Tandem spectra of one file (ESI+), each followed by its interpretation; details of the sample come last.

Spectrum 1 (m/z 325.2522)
strong (>30%): 215.1797 [C16H23+] 325.2527 [C23H33O+ (precursor)]
medium (5-30%): 95.0857 [C7H11+] 107.0856 [C8H11+] 109.1013 [C8H13+] 133.1013 [C10H13+] 147.1170 [C11H15+] 159.1171 [C12H15+] 161.1331 [C12H17+] 307.2419 [C23H31+ loss of H2O]
Interpretation: Composition C23H33O+; not identified further. Elutes at 323 s.

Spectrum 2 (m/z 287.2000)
strong (>30%): 147.1176 [C11H15+] 213.1648 [C16H21+ loss of C3H6O2] 224.1261 287.2005 [C19H27O2+ (precursor)]
medium (5-30%): 93.0701 [C7H9+] 105.0702 [C8H9+] 133.1017 [C10H13+] 145.1014 [C11H13+] 149.1330 [C11H17+] 241.1948 [C18H25+ loss of CH2O2]
Interpretation: Composition C19H27O2+; not identified further. Elutes at 324 s.

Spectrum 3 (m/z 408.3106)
strong (>30%): 145.1013 [C11H13+] 309.2575 [C23H33+ loss of CH9NO4] 355.2637 [C24H35O2+ loss of 2 H2O + NH3] 373.2740 [C24H37O3+ loss of H2O + NH3]
medium (5-30%): 149.1327 [C11H17+] 215.1794 [C16H23+] 310.2607 337.2524 [C24H33O+ loss of H9NO3] 356.2662 391.2847 [C24H39O4+ loss of NH3]
Interpretation: Formula C24H38O4, ion [M+NH4]+. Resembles 12-Ketolithocholic acid (C1(C(C)CCC(=O)O)CCC2C3CCC4CC(O)CCC4(C)C3CC(=O)C12C) but not peak for peak; possibly an isomer. (Lipids and lipid-like molecules / Steroids and steroid derivatives). Elutes at 324 s.

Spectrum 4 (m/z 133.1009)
strong (>30%): 91.0543 [C7H7+ loss of C3H6] 105.0700 [C8H9+ loss of C2H4] 133.1013 [C10H13+ (precursor)]
medium (5-30%): 92.0577 131.0851
weak (<5%): 55.0547 89.0021 93.0698 106.0734 117.0697
Interpretation: Composition C10H13+; not identified further. Elutes at 324 s.

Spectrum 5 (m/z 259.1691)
strong (>30%): 213.1640 [C16H21+ loss of CH2O2] 259.1692 [C17H23O2+ (precursor)]
medium (5-30%): 157.1013 [C12H13+] 159.1169 [C12H15+] 171.1175 [C13H15+ loss of C4H8O2] 185.1329 [C14H17+ loss of C3H6O2] 199.1484 [C15H19+ loss of C2H4O2] 214.1673 224.1250 241.1590 [C17H21O+ loss of H2O]
Interpretation: Composition C17H23O2+; not identified further. Elutes at 325 s.
Chance of each structure for C17H22O2 [M+H]+: C=C1CCC2C(OC(=O)C23CC3C)C2C(=C)CCC12: 0.10 | other: 0.90

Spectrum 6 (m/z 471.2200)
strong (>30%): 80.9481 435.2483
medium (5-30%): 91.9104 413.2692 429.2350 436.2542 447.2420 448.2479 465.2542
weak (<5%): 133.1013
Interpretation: Unknown. Elutes at 326 s.

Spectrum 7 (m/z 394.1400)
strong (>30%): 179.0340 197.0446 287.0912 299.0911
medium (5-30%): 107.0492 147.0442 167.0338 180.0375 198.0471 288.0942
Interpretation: Not annotated. Elutes at 327 s.

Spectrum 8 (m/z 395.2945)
strong (>30%): 143.0860 [C11H11+] 145.1013 [C11H13+] 169.1016 [C13H13+] 225.1644 [C17H21+] 295.2060 [C21H27O+] 313.2155 [C21H29O2+ loss of C6H10] 395.2947 [C27H39O2+ (precursor)]
medium (5-30%): 157.1010 [C12H13+] 171.1173 [C13H15+] 377.2810
Interpretation: Composition C27H39O2+; not identified further. Likely class: Steroids and steroid derivatives. Elutes at 329 s.

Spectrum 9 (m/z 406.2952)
strong (>30%): 325.2531 [C23H33O+ loss of CH7NO3] 371.2585 [C24H35O3+ loss of H2O + NH3]
medium (5-30%): 145.1014 [C11H13+] 147.1170 [C11H15+] 193.0496 [C10H9O4+] 307.2426 [C23H31+ loss of CH9NO4] 326.2554 353.2476 [C24H33O2+ loss of 2 H2O + NH3] 372.2617 389.2692 [C24H37O4+ loss of NH3]
Interpretation: Composition C24H40NO4+; not identified further. Likely class: Steroids and steroid derivatives. Elutes at 329 s.

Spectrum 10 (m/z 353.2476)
strong (>30%): 335.2373 [C24H31O+ loss of H2O] 353.2480 [C24H33O2+ (precursor)]
medium (5-30%): 119.0857 [C9H11+] 145.1014 [C11H13+] 147.1168 [C11H15+] 169.1014 [C13H13+] 199.1481 [C15H19+] 211.1482 [C16H19+] 229.1587 [C16H21O+] 307.2414 [C23H31+ loss of CH2O2]
Interpretation: Composition C24H33O2+; not identified further. Likely class: Steroids and steroid derivatives. Elutes at 330 s.

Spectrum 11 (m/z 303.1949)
strong (>30%): 177.0910 [C11H13O2+] 303.1953 [C19H27O3+ (precursor)]
medium (5-30%): 95.0858 [C7H11+] 109.1012 [C8H13+] 121.1012 [C9H13+] 133.1015 [C10H13+] 137.0962 [C9H13O+] 149.0965 [C10H13O+] 163.0756 [C10H11O2+] 257.1901 [C18H25O+ loss of CH2O2]
Interpretation: Composition C19H27O3+; not identified further. Elutes at 334 s.

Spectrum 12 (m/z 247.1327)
strong (>30%): 99.0442 [C5H7O2+] 124.0873 153.0546 [C8H9O3+ loss of C7H10] 159.1169 [C12H15+ loss of C3H4O3] 185.0960 [C13H13O+ loss of C2H6O2] 187.1118 [C13H15O+ loss of C2H4O2] 201.1275 [C14H17O+ loss of CH2O2] 229.1228 [C15H17O2+ loss of H2O] 247.1329 [C15H19O3+ (precursor)]
medium (5-30%): 145.0650 [C10H9O+]
Interpretation: Composition C15H19O3+; not identified further. Elutes at 337 s.

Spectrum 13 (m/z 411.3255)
strong (>30%): 135.0804 [C9H11O+] 175.1122 [C12H15O+]
medium (5-30%): 95.0857 [C7H11+] 147.1165 [C11H15+] 161.0966 [C11H13O+] 187.1119 [C13H15O+] 189.1275 [C13H17O+] 268.8423 273.1855 [C18H25O2+] 411.3274 [C28H43O2+ (precursor)]
Interpretation: Composition C28H43O2+; not identified further. Likely class: Prenol lipids. Elutes at 337 s.

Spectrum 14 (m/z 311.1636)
strong (>30%): 147.1171 [C11H15+] 174.1043 [C12H14O+•] 311.1647 [C20H23O3+ (precursor)]
medium (5-30%): 95.0858 [C7H11+] 109.1013 [C8H13+] 149.1326 [C11H17+] 161.1330 [C12H17+] 173.0966 [C12H13O+] 201.1635 283.1697 [C19H23O2+ loss of CO]
Interpretation: Best ion formula, uncertain: C20H23O3+. Elutes at 344 s.

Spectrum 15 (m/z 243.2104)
strong (>30%): 243.2109 [C18H27+ (precursor)]
medium (5-30%): 81.0701 [C6H9+] 95.0856 [C7H11+] 107.0856 [C8H11+] 133.1013 [C10H13+] 135.1169 [C10H15+] 147.1170 [C11H15+ loss of C7H12] 149.1327 [C11H17+ loss of C7H10] 161.1328 [C12H17+ loss of C6H10] 187.1483 [C14H19+ loss of C4H8]
Interpretation: Composition C18H27+; not identified further. Elutes at 344 s.

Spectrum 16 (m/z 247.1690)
strong (>30%): 119.0858 [C9H11+] 133.1013 [C10H13+] 187.1483 [C14H19+ loss of C2H4O2] 247.1694 [C16H23O2+ (precursor)]
medium (5-30%): 81.0701 [C6H9+] 105.0700 [C8H9+] 147.1170 [C11H15+] 185.1324 [C14H17+ loss of C2H6O2] 211.1485 [C16H19+ loss of 2 H2O] 229.1589 [C16H21O+ loss of H2O]
Interpretation: Composition C16H23O2+; not identified further. Elutes at 344 s.

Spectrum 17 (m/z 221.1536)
strong (>30%): 107.0856 [C8H11+] 161.1326 [C12H17+ loss of C2H4O2] 203.1432 [C14H19O+ loss of H2O] 221.1539 [C14H21O2+ (precursor)]
medium (5-30%): 93.0700 [C7H9+] 105.0700 [C8H9+] 119.0856 [C9H11+] 159.1171 [C12H15+ loss of C2H6O2] 175.1482 [C13H19+ loss of CH2O2] 185.1326 [C14H17+ loss of 2 H2O]
Interpretation: Composition C14H21O2+; not identified further. Elutes at 344 s.

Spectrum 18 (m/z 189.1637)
strong (>30%): 189.1639 [C14H21+ (precursor)]
medium (5-30%): 81.0701 [C6H9+] 93.0700 [C7H9+ loss of C7H12] 95.0856 [C7H11+ loss of C7H10] 105.0700 [C8H9+ loss of C6H12] 107.0856 [C8H11+ loss of C6H10] 119.0856 [C9H11+ loss of C5H10] 133.1013 [C10H13+ loss of C4H8] 147.1169 [C11H15+ loss of C3H6] 161.1327 [C12H17+ loss of C2H4]
Interpretation: Composition C14H21+; not identified further. Elutes at 344 s.

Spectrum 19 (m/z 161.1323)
strong (>30%): 105.0700 [C8H9+ loss of C4H8] 119.0856 [C9H11+ loss of C3H6] 133.1013 [C10H13+ loss of C2H4] 161.1327 [C12H17+ (precursor)]
medium (5-30%): 81.0701 [C6H9+ loss of C6H8] 91.0543 [C7H7+ loss of C5H10] 93.0700 [C7H9+ loss of C5H8]
weak (<5%): 67.0546 [C5H7+ loss of C7H10] 69.0702 [C5H9+ loss of C7H8] 95.0855 [C7H11+ loss of C5H6]
Interpretation: Composition C12H17+; not identified further. Elutes at 344 s.

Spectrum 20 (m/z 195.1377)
strong (>30%): 81.0701 [C6H9+] 135.1169 [C10H15+ loss of C2H4O2]
medium (5-30%): 93.0700 [C7H9+] 95.0856 [C7H11+] 107.0856 [C8H11+ loss of C4H8O2] 133.1013 [C10H13+ loss of C2H6O2] 149.1326 [C11H17+ loss of CH2O2] 159.1170 [C12H15+ loss of 2 H2O] 177.1276 [C12H17O+ loss of H2O] 195.1383 [C12H19O2+ (precursor)]
Interpretation: Composition C12H19O2+; not identified further. Likely class: Lactones. Elutes at 345 s.

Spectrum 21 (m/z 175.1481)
strong (>30%): 119.0856 [C9H11+ loss of C4H8] 175.1483 [C13H19+ (precursor)]
medium (5-30%): 81.0701 [C6H9+ loss of C7H10] 91.0543 [C7H7+ loss of C6H12] 93.0700 [C7H9+ loss of C6H10] 95.0856 [C7H11+ loss of C6H8] 105.0700 [C8H9+ loss of C5H10] 107.0855 [C8H11+ loss of C5H8] 133.1013 [C10H13+ loss of C3H6] 147.1169 [C11H15+ loss of C2H4]
Interpretation: Composition C13H19+; not identified further. Elutes at 345 s.

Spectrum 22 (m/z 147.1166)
strong (>30%): 105.0700 [C8H9+ loss of C3H6] 119.0857 [C9H11+ loss of C2H4] 123.9645 147.1169 [C11H15+ (precursor)]
medium (5-30%): 64.9277 91.0543 [C7H7+ loss of C4H8]
weak (<5%): 67.0546 [C5H7+ loss of C6H8] 79.0545 [C6H7+ loss of C5H8] 81.0701 [C6H9+ loss of C5H6] 106.0733
Interpretation: Composition C11H15+; not identified further. Elutes at 346 s.

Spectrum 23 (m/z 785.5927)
strong (>30%): 357.2793 [C24H37O2+]
medium (5-30%): 81.0701 [C6H9+] 135.1171 [C10H15+] 175.1482 [C13H19+] 195.1381 [C12H19O2+] 215.1800 [C16H23+] 221.1542 [C14H21O2+] 321.2582 [C24H33+] 339.2686 [C24H35O+] 358.2828
Interpretation: Composition C48H81O8+; not identified further. Likely class: Steroids and steroid derivatives. Elutes at 346 s.
Chance of each structure for C24H40O4 [2M+H]+: Deoxycholic acid, CC(CCC(=O)O)C1CCC2C3CCC4CC(O)CCC4(C)C3CC(O)C12C: 0.30 | ChenoDeoxyCholic acid, CC(CCC(=O)O)C1CCC2C3C(O)CC4CC(O)CCC4(C)C3CCC12C: 0.13 | Hyodeoxycholic acid, CC(CCC(=O)O)C1CCC2C3CC(O)C4CC(O)CCC4(C)C3CCC12C: 0.05 | CC(CCC(=O)O)C1CCC2C3CCC4CC(O)CCC4(C)C3C(O)CC12C: 0.04 | 1beta,3alpha-Dihydroxy-5beta-cholan-24-oic Acid, CC(CCC(=O)O)C1CCC2C3CCC4CC(O)CC(O)C4(C)C3CCC12C: 0.03 | other: 0.45

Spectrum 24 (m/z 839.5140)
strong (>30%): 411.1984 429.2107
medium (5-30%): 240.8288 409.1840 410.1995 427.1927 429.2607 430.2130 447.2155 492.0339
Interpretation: No annotation. Elutes at 346 s.

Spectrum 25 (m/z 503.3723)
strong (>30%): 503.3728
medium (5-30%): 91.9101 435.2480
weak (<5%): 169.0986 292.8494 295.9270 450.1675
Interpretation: Unknown. Elutes at 347 s.

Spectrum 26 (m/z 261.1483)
strong (>30%): 99.0442 [C5H7O2+] 215.1433 [C15H19O+ loss of CH2O2] 243.1380 [C16H19O2+ loss of H2O] 261.1487 [C16H21O3+ (precursor)]
medium (5-30%): 101.0597 [C5H9O2+] 133.1012 [C10H13+] 147.0805 [C10H11O+] 159.0808 [C11H11O+] 183.1167 [C14H15+ loss of C2H6O3] 199.1119 [C14H15O+ loss of C2H6O2]
Interpretation: C16H21O3+; most likely C16H20O3 as [M+H]+. No structure assigned. Elutes at 353 s.
Chance of each structure: CC(O)C=CC1C=CC(=O)C1=CCCCCCC(=O)O as [M+H-H2O]+: 0.05 | CC=CCC1C=CC(=O)C1=CCC1CCCC(=O)O1 as [M+H]+: 0.05 | other: 0.90

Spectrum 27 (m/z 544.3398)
strong (>30%): 104.1072 [C5H14NO+] 184.0736 [C5H15NO4P+]
medium (5-30%): 86.0967 [C5H12N+] 200.1718 227.1282 [C12H19O4+] 289.0642 515.0245
weak (<5%): 59.0702 82.0273 95.8757
Interpretation: Lipid: LPC 20:4 (C28H50NO7P, [M+H]+). Double-bond position and branching are not determined. Elutes at 362 s.

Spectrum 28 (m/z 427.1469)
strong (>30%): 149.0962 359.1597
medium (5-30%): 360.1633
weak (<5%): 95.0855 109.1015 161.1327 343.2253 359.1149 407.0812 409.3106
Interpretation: Not annotated. Elutes at 365 s.

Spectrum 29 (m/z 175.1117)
strong (>30%): 175.1119 [C12H15O+ (precursor)]
medium (5-30%): 135.0445 147.1176 [C11H15+ loss of CO] 160.0882 [C11H12O+•]
weak (<5%): 88.0215 119.0853 [C9H11+ loss of C3H4O] 127.1594 130.0324 133.1015 [C10H13+ loss of C2H2O] 145.0889
Interpretation: Composition C12H15O+; not identified further. Elutes at 368 s.

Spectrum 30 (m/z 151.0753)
strong (>30%): 87.0045 88.0044 105.0700 [C8H9+ loss of CH2O2] 128.0195 133.0646 [C9H9O+ loss of H2O] 151.0756 [C9H11O2+ (precursor)]
medium (5-30%): 95.0856 [C7H11+ loss of C2O2] 97.0098 100.0244 132.1019
Interpretation: C9H11O2+; most likely C9H10O2 as [M+H]+. No structure assigned. Elutes at 369 s.
Chance of each structure for C9H10O2 [M+H]+: Hydrocinnamic acid, O=C(O)CCc1ccccc1: 0.30 | CC(=O)c1cc(C)ccc1O: 0.05 | other: 0.65

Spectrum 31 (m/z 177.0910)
strong (>30%): 177.0912 [C11H13O2+ (precursor)]
medium (5-30%): 58.0658 88.0221 91.0547 [C7H7+ loss of C4H6O2] 91.9126 107.0853 [C8H11+ loss of C3H2O2] 119.0497 [C8H7O+ loss of C3H6O] 149.0968 [C10H13O+ loss of CO]
weak (<5%): 52.9279 70.9422
Interpretation: Composition C11H13O2+; not identified further. Elutes at 373 s.

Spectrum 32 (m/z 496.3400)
strong (>30%): 104.1071 [C5H14NO+] 184.0735 [C5H15NO4P+]
medium (5-30%): 60.0815 [C3H10N+] 86.0966 [C5H12N+] 125.0000 [C2H6O4P+] 496.3408 [C24H51NO7P+ (precursor)]
weak (<5%): 478.3319
Interpretation: [M+H]+ of LPC 16:0, C24H50NO7P (rule-based lipid annotation). Elutes at 374 s.

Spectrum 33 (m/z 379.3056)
strong (>30%): 89.0599 [C4H9O2+] 133.0861 [C6H13O3+]
medium (5-30%): 57.0704 [C4H9+] 71.0859 [C5H11+] 85.1013 [C6H13+] 301.2161
weak (<5%): 73.0650 [C4H9O+] 83.0862 114.8922 177.1118
Interpretation: Composition C20H43O6+; not identified further. Likely class: Organooxygen compounds. Elutes at 378 s.

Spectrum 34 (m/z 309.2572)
strong (>30%): 145.1012 [C11H13+] 309.2577 [C23H33+ (precursor)]
medium (5-30%): 67.0545 [C5H7+] 93.0703 [C7H9+] 109.1013 [C8H13+] 147.1169 [C11H15+] 149.1325 [C11H17+] 161.1328 [C12H17+] 201.1633 [C15H21+] 215.1798 [C16H23+ loss of C7H10]
Interpretation: Best ion formula, uncertain: C23H33+. Elutes at 384 s.

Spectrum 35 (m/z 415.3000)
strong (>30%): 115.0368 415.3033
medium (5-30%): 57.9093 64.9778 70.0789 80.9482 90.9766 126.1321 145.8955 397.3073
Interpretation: No confident match or formula. Elutes at 389 s.

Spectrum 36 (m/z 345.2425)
strong (>30%): 137.0598 [C8H9O2+] 177.0913 [C11H13O2+] 191.1074 [C12H15O2+]
medium (5-30%): 161.0962 [C11H13O+] 163.0755 [C10H11O2+] 205.1215 255.2316 255.2805 300.3692 345.2418 [C22H33O3+ (precursor)]
Interpretation: Composition C22H33O3+; not identified further. Elutes at 390 s.

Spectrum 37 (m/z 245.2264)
strong (>30%): 133.1010 [C10H13+] 245.2268 [C18H29+ (precursor)]
medium (5-30%): 81.0703 [C6H9+] 93.0700 [C7H9+] 95.0854 [C7H11+] 105.0697 [C8H9+] 147.1168 [C11H15+ loss of C7H14] 161.1327 [C12H17+ loss of C6H12] 175.1483 [C13H19+ loss of C5H10] 189.1643 [C14H21+ loss of C4H8]
Interpretation: Composition C18H29+; not identified further. Elutes at 393 s.

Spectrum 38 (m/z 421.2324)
strong (>30%): 146.9819 [C2H5NaO4P+] 321.1441 [C12H27NaO6P+] 421.2330 [C18H39NaO7P+ (precursor)]
medium (5-30%): 203.0447 [C6H13NaO4P+] 221.0554 [C6H15NaO5P+]
weak (<5%): 90.9771 141.0883 165.0920 341.2654 [C18H38NaO4+ loss of HPO3] 393.1764
Interpretation: C18H39NaO7P+; most likely C18H39O7P as [M+Na]+. No structure assigned. Likely class: Organic phosphoric acids and derivatives. Elutes at 393 s.
Chance of each structure for C18H39O7P [M+Na]+: Tri(butoxyethyl)phosphate, CCCCOCCOP(=O)(OCCOCCCC)OCCOCCCC: 0.17 | other: 0.83

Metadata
Species: Rattus norvegicus
Mass spectrometer: Q Exactive
Preparation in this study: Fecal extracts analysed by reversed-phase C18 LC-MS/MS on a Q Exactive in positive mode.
Setting: normal light-dark cycle
Material: feces
Treatment: prebiotic diet
Data set: ONR Primary - Rat - fecal
Accession: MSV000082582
